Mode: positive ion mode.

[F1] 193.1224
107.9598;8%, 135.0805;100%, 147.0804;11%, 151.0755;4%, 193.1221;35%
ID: Assigned ions: 151.0755 C9H11O2+, 147.0804 C10H11O+, 135.0805 C9H11O+. Composition C12H17O2+; not identified further. Confidence 0.99. RT = 0.7 min

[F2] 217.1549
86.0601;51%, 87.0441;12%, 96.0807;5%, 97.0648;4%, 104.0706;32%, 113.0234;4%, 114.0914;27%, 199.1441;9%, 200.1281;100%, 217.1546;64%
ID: Fragments: 200.1281 C10H18NO3+, 114.0914 C6H12NO+, 104.0706 C4H10NO2+, 86.0601 C4H8NO+. Ion C10H21N2O3+, likely [M+H]+ of C10H20N2O3; structure open. Confidence 0.99. RT = 0.9 min.
Possible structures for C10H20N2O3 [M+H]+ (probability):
4-(6-aminohexanoylamino)butanoic acid, NCCCCCC(=O)NCCCC(=O)O (in silico): 17%
something else: 83%

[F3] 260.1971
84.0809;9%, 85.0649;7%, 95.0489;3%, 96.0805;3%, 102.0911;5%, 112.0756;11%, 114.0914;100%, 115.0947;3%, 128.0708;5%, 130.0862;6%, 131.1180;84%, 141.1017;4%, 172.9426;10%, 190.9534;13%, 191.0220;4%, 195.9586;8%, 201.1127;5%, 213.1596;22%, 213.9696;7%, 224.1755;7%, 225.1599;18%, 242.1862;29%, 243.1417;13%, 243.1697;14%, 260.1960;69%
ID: Fragment formulas: 242.1862 C12H24N3O2+, 131.1180 C6H15N2O+, 114.0914 C6H12NO+. Ion C12H26N3O3+, likely [M+H]+ of C12H25N3O3; structure open. Confidence 0.88. RT = 1.0 min

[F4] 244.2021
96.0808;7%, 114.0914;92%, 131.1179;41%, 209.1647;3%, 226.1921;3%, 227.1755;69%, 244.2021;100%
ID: Fragments: 227.1755 C12H23N2O2+, 131.1179 C6H15N2O+, 114.0914 C6H12NO+, 96.0808 C6H10N+. Composition C12H26N3O2+; not identified further. Confidence 1.00. RT = 1.0 min

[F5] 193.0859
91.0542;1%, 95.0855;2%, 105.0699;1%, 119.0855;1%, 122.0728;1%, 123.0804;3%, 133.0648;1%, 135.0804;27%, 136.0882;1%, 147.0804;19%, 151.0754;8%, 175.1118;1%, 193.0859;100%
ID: Fragment formulas: 151.0754 C9H11O2+, 147.0804 C10H11O+, 135.0804 C9H11O+. Composition C11H13O3+; not identified further. Confidence 1.00. RT = 1.2 min

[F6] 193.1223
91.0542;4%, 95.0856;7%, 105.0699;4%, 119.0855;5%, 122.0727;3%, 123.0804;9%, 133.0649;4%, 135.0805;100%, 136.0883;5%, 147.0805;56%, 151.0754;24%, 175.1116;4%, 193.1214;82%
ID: Peaks explained: 147.0805 C10H11O+, 135.0805 C9H11O+. Composition C12H17O2+; not identified further. Confidence 0.99. RT = 1.2 min

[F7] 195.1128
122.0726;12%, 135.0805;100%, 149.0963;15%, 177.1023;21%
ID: Fragments: 177.1023 C10H13N2O+, 135.0805 C9H11O+. Composition C10H15N2O2+; not identified further. Confidence 1.00. RT = 1.2 min

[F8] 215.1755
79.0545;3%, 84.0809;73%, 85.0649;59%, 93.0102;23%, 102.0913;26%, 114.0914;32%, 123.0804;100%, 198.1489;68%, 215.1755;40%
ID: Peaks explained: 198.1489 C11H20NO2+, 85.0649 C5H9O+, 84.0809 C5H10N+. Ion C11H23N2O2+, likely [M+H]+ of C11H22N2O2; structure open. Confidence 0.93. RT = 1.3 min.
Possible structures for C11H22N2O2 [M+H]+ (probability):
6-amino-N-(4-oxopentyl)hexanamide, CC(=O)CCCNC(=O)CCCCCN: 43%
something else: 57%

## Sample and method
Source given for the study: environmental samples
Acquired on: Q Exactive
Study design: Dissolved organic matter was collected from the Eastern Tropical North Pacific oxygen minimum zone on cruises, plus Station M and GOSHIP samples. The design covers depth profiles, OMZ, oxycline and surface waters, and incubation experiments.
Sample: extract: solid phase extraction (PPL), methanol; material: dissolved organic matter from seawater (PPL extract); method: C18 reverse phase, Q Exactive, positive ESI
Project: Lab ETNP 2017 and 2018
